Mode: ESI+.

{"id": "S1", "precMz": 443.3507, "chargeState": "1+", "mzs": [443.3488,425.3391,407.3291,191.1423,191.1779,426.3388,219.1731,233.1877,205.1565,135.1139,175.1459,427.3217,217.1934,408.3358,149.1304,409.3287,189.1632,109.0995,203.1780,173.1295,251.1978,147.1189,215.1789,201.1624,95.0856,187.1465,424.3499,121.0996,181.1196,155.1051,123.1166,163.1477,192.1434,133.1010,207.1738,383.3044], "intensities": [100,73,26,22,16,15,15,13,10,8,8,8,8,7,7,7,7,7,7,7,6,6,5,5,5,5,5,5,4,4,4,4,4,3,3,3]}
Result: Tentative composition C29H47O3+. Eluted at 576 s.
Annotated peaks: 443.3488 = C29H47O3+ precursor | 425.3391 = C29H45O2+ | 407.3291 = C29H43O+ | 251.1978 = C16H27O2+ | 233.1877 = C16H25O+ | 219.1731 = C15H23O+ | 217.1934 = C16H25+ | 215.1789 = C16H23+ | 207.1738 = C14H23O+ | 205.1565 = C14H21O+ | 203.1780 = C15H23+ | 201.1624 = C15H21+ | 191.1423 = C13H19O+ | 189.1632 = C14H21+ | 187.1465 = C14H19+ | 163.1477 = C12H19+ | 155.1051 = C9H15O2+ | 133.1010 = C10H13+ | 123.1166 = C9H15+ | 109.0995 = C8H13+ | 95.0856 = C7H11+

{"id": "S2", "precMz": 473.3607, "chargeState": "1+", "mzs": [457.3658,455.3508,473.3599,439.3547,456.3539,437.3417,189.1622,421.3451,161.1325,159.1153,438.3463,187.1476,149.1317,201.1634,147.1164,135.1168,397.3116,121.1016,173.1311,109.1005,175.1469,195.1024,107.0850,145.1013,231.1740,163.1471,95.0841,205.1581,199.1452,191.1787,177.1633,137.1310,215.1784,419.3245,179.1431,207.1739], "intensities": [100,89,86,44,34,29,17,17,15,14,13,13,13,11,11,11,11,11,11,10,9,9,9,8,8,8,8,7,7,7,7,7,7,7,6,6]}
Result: The ion is best explained as C30H49O4+. Eluted at 577 s.
Annotated peaks: 473.3599 = C30H49O4+ precursor | 455.3508 = C30H47O3+ | 215.1784 = C16H23+ | 207.1739 = C14H23O+ | 205.1581 = C14H21O+ | 201.1634 = C15H21+ | 189.1622 = C14H21+ | 187.1476 = C14H19+ | 177.1633 = C13H21+ | 175.1469 = C13H19+ | 173.1311 = C13H17+ | 163.1471 = C12H19+ | 159.1153 = C12H15+ | 147.1164 = C11H15+ | 137.1310 = C10H17+ | 135.1168 = C10H15+ | 109.1005 = C8H13+ | 107.0850 = C8H11+ | 95.0841 = C7H11+

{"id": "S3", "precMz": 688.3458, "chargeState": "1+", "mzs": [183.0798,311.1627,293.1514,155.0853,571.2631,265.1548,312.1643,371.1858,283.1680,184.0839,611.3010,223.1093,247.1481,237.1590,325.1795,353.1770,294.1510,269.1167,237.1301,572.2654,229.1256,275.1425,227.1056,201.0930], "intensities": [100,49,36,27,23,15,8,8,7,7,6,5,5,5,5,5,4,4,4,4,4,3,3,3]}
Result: Likely formula C40H46O9 ([M+NH4]+, ion C40H50NO9+). Class: Prenol lipids. Eluted at 577 s.
Annotated peaks: 571.2631 = C35H39O7+ | 353.1770 = C15H29O9+ | 311.1627 = C20H23O3+ | 293.1514 = C20H21O2+ | 283.1680 = C19H23O2+ | 269.1167 = C17H17O3+ | 223.1093 = C16H15O+ | 183.0798 = C13H11O+ | 155.0853 = C12H11+

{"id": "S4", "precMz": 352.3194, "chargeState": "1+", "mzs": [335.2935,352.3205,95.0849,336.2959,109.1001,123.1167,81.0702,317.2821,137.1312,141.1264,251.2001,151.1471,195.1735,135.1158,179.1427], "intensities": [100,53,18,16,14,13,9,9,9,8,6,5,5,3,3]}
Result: Composition C22H42NO2+; not identified further. Eluted at 580 s.
Annotated peaks: 352.3205 = C22H42NO2+ precursor | 335.2935 = C22H39O2+ | 317.2821 = C22H37O+ | 195.1735 = C13H23O+ | 151.1471 = C11H19+ | 141.1264 = C9H17O+ | 137.1312 = C10H17+ | 123.1167 = C9H15+ | 109.1001 = C8H13+ | 95.0849 = C7H11+ | 81.0702 = C6H9+

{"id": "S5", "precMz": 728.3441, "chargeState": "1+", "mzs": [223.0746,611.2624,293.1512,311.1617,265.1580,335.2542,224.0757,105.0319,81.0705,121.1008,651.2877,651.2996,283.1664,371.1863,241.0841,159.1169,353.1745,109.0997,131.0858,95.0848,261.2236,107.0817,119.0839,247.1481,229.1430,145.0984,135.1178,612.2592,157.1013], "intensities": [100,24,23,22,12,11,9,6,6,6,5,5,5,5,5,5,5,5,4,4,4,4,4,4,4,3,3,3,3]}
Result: C38H44F2N9O4+ fits the precursor and fragments; [M+H]+ of C38H43F2N9O4. Structure not assigned. Eluted at 601 s.
Annotated peaks: 651.2877 = C37H37F2N6O3+ | 159.1169 = C9H16FO+ | 131.0858 = C7H12FO+ | 109.0997 = C8H13+ | 105.0319 = C7H5O+ | 95.0848 = C7H11+

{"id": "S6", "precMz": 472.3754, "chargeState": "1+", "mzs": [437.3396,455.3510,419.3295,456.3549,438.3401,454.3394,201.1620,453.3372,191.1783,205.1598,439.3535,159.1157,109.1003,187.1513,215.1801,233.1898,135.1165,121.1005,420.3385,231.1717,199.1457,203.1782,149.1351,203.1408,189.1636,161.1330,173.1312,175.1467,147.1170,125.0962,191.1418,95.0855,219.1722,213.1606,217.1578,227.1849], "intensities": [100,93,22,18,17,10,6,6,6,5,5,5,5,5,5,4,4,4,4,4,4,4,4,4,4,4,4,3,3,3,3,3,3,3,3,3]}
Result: Composition C30H50NO3+; not identified further. Eluted at 607 s.
Annotated peaks: 455.3510 = C30H47O3+ | 437.3396 = C30H45O2+ | 419.3295 = C30H43O+ | 231.1717 = C16H23O+ | 203.1782 = C15H23+ | 201.1620 = C15H21+ | 159.1157 = C12H15+ | 135.1165 = C10H15+ | 109.1003 = C8H13+

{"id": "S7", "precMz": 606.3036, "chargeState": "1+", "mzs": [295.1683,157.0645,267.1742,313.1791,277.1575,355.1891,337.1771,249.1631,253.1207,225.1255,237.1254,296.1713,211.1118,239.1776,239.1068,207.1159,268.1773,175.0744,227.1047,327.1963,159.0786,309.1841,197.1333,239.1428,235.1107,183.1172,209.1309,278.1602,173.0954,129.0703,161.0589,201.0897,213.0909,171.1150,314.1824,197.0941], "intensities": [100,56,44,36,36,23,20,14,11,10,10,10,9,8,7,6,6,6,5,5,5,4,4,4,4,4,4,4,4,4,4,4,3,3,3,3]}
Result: Likely formula C35H40O8 ([M+NH4]+, ion C35H44NO8+). Eluted at 613 s.
Annotated peaks: 355.1891 = C22H27O4+ | 337.1771 = C22H25O3+ | 313.1791 = C20H25O3+ | 309.1841 = C21H25O2+ | 295.1683 = C20H23O2+ | 277.1575 = C20H21O+ | 253.1207 = C17H17O2+ | 249.1631 = C19H21+ | 239.1776 = C18H23+ | 237.1254 = C17H17O+ | 235.1107 = C17H15O+ | 227.1047 = C15H15O2+ | 225.1255 = C16H17O+ | 207.1159 = C16H15+ | 175.0744 = C11H11O2+ | 159.0786 = C11H11O+ | 157.0645 = C11H9O+

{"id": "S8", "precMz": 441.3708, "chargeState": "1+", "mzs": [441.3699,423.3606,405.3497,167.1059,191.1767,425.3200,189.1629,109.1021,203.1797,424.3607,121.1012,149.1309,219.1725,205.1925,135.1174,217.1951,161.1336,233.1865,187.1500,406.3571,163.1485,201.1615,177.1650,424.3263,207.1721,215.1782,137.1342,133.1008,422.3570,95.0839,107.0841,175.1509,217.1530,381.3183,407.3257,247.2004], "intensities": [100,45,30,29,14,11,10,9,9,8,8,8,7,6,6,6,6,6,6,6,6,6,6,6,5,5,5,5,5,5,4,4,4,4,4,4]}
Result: Composition C30H49O2+; not identified further. Class: Prenol lipids. Eluted at 615 s.
Annotated peaks: 441.3699 = C30H49O2+ precursor | 423.3606 = C30H47O+ | 406.3571 = C30H46+• | 405.3497 = C30H45+ | 219.1725 = C15H23O+ | 215.1782 = C16H23+ | 207.1721 = C14H23O+ | 201.1615 = C15H21+ | 189.1629 = C14H21+ | 167.1059 = C10H15O2+ | 133.1008 = C10H13+ | 107.0841 = C8H11+
Candidates, with the chance of each: Protopanaxatriol, CC(C)=CCCC(C)(O)C1CCC2(C)C1C(O)CC1C3(C)CCC(O)C(C)(C)C3C(O)CC12C as [M+H-2H2O]+ (0.30) | soyasapogenol B, CC1(C)CC(O)C2(C)CCC3(C)C(=CCC4C5(C)CCC(O)C(C)(CO)C5CCC43C)C2C1 as [M+H-H2O]+ (0.03) | not listed (0.67)

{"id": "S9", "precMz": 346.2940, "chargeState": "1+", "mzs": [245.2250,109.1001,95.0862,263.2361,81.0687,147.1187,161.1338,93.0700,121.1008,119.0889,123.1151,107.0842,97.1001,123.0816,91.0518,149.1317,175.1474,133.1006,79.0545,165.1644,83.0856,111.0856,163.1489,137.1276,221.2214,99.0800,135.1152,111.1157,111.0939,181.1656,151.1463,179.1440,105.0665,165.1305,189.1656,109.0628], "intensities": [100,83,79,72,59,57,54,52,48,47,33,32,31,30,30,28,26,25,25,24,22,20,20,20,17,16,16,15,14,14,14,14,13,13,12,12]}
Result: Likely formula C19H36O4 ([M+NH4]+, ion C19H40NO4+). Eluted at 617 s.
Annotated peaks: 263.2361 = C18H31O+ | 245.2250 = C18H29+ | 175.1474 = C13H19+ | 151.1463 = C11H19+ | 135.1152 = C10H15+ | 133.1006 = C10H13+ | 123.1151 = C9H15+ | 111.1157 = C8H15+ | 109.1001 = C8H13+ | 107.0842 = C8H11+ | 99.0800 = C6H11O+ | 97.1001 = C7H13+ | 93.0700 = C7H9+ | 83.0856 = C6H11+ | 81.0687 = C6H9+ | 79.0545 = C6H7+

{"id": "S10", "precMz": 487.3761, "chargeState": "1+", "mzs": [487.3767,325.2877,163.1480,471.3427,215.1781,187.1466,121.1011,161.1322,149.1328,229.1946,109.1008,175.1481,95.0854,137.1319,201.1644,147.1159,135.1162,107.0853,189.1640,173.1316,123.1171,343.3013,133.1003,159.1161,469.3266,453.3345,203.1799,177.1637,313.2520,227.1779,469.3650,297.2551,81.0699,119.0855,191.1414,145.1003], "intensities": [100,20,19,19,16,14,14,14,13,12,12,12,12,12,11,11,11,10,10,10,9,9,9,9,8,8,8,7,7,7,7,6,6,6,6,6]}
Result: Composition C31H51O4+; not identified further. Eluted at 620 s.
Annotated peaks: 487.3767 = C31H51O4+ precursor | 471.3427 = C30H47O4+ | 469.3650 = C31H49O3+ | 453.3345 = C30H45O3+ | 325.2877 = C24H37+ | 313.2520 = C22H33O+ | 297.2551 = C22H33+ | 229.1946 = C17H25+ | 227.1779 = C17H23+ | 215.1781 = C16H23+ | 191.1414 = C13H19O+ | 187.1466 = C14H19+ | 173.1316 = C13H17+ | 163.1480 = C12H19+ | 161.1322 = C12H17+ | 159.1161 = C12H15+ | 147.1159 = C11H15+ | 145.1003 = C11H13+ | 137.1319 = C10H17+ | 135.1162 = C10H15+ | 133.1003 = C10H13+ | 119.0855 = C9H11+ | 109.1008 = C8H13+ | 107.0853 = C8H11+ | 95.0854 = C7H11+ | 81.0699 = C6H9+

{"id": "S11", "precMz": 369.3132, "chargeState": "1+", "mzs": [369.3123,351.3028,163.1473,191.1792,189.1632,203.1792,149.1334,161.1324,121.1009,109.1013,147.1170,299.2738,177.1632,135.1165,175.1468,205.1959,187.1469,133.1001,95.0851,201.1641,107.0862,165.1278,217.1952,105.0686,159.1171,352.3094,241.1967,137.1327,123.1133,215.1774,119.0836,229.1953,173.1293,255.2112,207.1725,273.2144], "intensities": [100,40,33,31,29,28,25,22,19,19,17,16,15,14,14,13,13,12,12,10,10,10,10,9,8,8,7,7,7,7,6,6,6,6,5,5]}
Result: Composition C26H41O+; not identified further. Eluted at 623 s.
Annotated peaks: 369.3123 = C26H41O+ precursor | 352.3094 = C26H40+• | 351.3028 = C26H39+ | 215.1774 = C16H23+ | 207.1725 = C14H23O+ | 189.1632 = C14H21+ | 187.1469 = C14H19+ | 177.1632 = C13H21+ | 175.1468 = C13H19+ | 163.1473 = C12H19+ | 161.1324 = C12H17+ | 135.1165 = C10H15+ | 133.1001 = C10H13+ | 109.1013 = C8H13+ | 105.0686 = C8H9+ | 95.0851 = C7H11+

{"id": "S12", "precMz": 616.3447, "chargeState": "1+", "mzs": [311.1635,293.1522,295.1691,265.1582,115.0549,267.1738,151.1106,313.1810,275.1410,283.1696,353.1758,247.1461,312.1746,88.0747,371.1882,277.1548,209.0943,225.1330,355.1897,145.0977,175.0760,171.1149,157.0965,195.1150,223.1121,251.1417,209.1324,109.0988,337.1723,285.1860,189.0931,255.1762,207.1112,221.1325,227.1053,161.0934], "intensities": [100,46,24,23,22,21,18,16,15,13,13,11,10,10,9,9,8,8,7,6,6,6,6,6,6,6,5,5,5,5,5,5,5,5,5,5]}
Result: Likely formula C34H46O9 ([M+NH4]+, ion C34H50NO9+). Class: Prenol lipids. Eluted at 623 s.
Annotated peaks: 355.1897 = C22H27O4+ | 313.1810 = C23H23N+• | 311.1635 = C20H23O3+ | 293.1522 = C20H21O2+ | 275.1410 = C20H19O+ | 267.1738 = C19H23O+ | 265.1582 = C19H21O+ | 251.1417 = C18H19O+ | 247.1461 = C19H19+ | 227.1053 = C15H15O2+ | 209.0943 = C15H13O+ | 195.1150 = C15H15+ | 171.1149 = C13H15+ | 151.1106 = C10H15O+

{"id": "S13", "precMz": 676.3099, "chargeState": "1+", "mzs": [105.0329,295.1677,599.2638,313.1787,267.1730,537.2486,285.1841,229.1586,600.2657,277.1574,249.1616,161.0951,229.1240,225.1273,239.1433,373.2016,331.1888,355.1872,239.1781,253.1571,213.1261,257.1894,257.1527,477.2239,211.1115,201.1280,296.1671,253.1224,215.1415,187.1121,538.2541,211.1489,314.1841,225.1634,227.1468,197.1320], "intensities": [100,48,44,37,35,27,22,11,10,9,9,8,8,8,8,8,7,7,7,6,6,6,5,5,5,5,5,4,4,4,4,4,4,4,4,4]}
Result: Composition C38H46NO10+; not identified further. Eluted at 628 s.
Annotated peaks: 537.2486 = C34H35NO5+• | 477.2239 = C29H33O6+ | 355.1872 = C22H27O4+ | 331.1888 = C20H27O4+ | 313.1787 = C20H25O3+ | 296.1671 = C12H26NO7+ | 295.1677 = C20H23O2+ | 285.1841 = C19H25O2+ | 277.1574 = C20H21O+ | 267.1730 = C19H23O+ | 257.1894 = C18H25O+ | 257.1527 = C17H21O2+ | 253.1571 = C18H21O+ | 249.1616 = C19H21+ | 239.1781 = C18H23+ | 215.1415 = C15H19O+ | 213.1261 = C15H17O+ | 161.0951 = C11H13O+ | 105.0329 = C7H5O+

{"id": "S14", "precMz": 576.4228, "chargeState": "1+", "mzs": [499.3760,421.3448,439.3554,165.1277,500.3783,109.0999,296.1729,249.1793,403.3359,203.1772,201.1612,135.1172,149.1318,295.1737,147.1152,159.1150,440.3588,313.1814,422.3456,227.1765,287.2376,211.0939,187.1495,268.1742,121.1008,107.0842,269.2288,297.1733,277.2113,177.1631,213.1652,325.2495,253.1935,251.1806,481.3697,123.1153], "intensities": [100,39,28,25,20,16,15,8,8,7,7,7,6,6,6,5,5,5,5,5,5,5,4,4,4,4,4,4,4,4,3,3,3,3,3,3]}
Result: Likely formula C34H54O6 ([M+NH4]+, ion C34H58NO6+). Eluted at 636 s.
Annotated peaks: 499.3760 = C32H51O4+ | 439.3554 = C30H47O2+ | 268.1742 = C11H26NO6+ | 203.1772 = C15H23+ | 159.1150 = C12H15+ | 147.1152 = C11H15+ | 109.0999 = C8H13+ | 107.0842 = C8H11+

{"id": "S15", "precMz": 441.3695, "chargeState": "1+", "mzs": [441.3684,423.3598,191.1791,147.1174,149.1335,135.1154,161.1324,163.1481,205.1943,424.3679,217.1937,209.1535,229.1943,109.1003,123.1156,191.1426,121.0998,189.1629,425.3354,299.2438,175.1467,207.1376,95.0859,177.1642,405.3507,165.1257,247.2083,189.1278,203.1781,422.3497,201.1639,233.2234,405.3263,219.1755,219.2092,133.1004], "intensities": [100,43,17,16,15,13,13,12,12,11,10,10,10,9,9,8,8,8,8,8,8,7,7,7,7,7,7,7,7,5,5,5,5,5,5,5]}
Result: Composition C30H49O2+; not identified further. Eluted at 636 s.
Annotated peaks: 441.3684 = C30H49O2+ precursor | 424.3679 = C30H48O+• | 423.3598 = C30H47O+ | 422.3497 = C30H46O+• | 405.3507 = C30H45+ | 229.1943 = C17H25+ | 219.2092 = C16H27+ | 217.1937 = C16H25+ | 205.1943 = C15H25+ | 203.1781 = C15H23+ | 191.1426 = C13H19O+ | 189.1629 = C14H21+ | 175.1467 = C13H19+ | 165.1257 = C11H17O+ | 161.1324 = C12H17+ | 135.1154 = C10H15+ | 133.1004 = C10H13+ | 123.1156 = C9H15+ | 109.1003 = C8H13+

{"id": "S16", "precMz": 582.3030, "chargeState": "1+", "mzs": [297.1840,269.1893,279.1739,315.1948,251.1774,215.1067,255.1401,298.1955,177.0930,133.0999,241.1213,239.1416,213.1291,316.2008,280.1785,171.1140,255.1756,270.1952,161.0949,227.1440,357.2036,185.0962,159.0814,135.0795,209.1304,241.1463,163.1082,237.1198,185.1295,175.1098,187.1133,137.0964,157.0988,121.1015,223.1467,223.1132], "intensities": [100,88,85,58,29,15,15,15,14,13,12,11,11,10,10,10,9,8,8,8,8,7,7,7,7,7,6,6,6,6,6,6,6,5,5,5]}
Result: Likely formula C33H40O8 ([M+NH4]+, ion C33H44NO8+). Class: Prenol lipids. Eluted at 640 s.
Annotated peaks: 357.2036 = C22H29O4+ | 315.1948 = C20H27O3+ | 297.1840 = C20H25O2+ | 269.1893 = C19H25O+ | 251.1774 = C19H23+ | 241.1213 = C16H17O2+ | 239.1416 = C17H19O+ | 223.1467 = C17H19+ | 209.1304 = C16H17+ | 175.1098 = C12H15O+ | 161.0949 = C11H13O+ | 135.0795 = C9H11O+ | 133.0999 = C10H13+

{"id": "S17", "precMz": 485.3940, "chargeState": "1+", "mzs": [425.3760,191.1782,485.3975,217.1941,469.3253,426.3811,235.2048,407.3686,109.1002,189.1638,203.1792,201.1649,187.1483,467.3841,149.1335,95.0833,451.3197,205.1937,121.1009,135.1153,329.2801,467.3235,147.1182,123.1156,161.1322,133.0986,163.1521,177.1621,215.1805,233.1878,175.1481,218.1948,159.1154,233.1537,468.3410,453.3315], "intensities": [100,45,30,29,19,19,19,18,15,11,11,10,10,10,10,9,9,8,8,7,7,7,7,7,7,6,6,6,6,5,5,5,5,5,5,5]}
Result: Likely formula C32H52O3 ([M+H]+, ion C32H53O3+). Class: Prenol lipids. Eluted at 641 s.
Annotated peaks: 485.3975 = C32H53O3+ precursor | 467.3841 = C32H51O2+ | 425.3760 = C30H49O+ | 235.2048 = C16H27O+ | 233.1878 = C16H25O+ | 217.1941 = C16H25+ | 205.1937 = C15H25+ | 177.1621 = C13H21+ | 161.1322 = C12H17+ | 159.1154 = C12H15+ | 135.1153 = C10H15+ | 123.1156 = C9H15+ | 109.1002 = C8H13+

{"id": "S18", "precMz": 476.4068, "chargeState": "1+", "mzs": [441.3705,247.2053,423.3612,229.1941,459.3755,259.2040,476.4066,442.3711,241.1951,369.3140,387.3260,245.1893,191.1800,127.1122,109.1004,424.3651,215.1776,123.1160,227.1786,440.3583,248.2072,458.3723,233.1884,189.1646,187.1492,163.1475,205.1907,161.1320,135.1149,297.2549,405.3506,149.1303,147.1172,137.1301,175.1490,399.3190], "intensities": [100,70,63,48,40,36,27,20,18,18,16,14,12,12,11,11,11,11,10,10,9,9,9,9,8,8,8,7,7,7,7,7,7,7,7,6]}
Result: Likely formula C30H50O3 ([M+NH4]+, ion C30H54NO3+). Eluted at 647 s.
Annotated peaks: 476.4066 = C30H54NO3+ precursor | 441.3705 = C30H49O2+ | 423.3612 = C30H47O+ | 405.3506 = C30H45+ | 259.2040 = C18H27O+ | 245.1893 = C17H25O+ | 233.1884 = C16H25O+ | 229.1941 = C17H25+ | 227.1786 = C17H23+ | 215.1776 = C16H23+ | 163.1475 = C12H19+ | 161.1320 = C12H17+ | 135.1149 = C10H15+ | 123.1160 = C9H15+ | 109.1004 = C8H13+

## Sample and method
Species: Euphorbia abdelkuri
Acquired on: maXis
Setting: botanical garden greenhouse
Method: LC-MS/MS reverse phase C18, ESI positive, qTOF maXis II
Material: whole plant, pooled specimens
Extract: ethyl acetate then acetonitrile
Study: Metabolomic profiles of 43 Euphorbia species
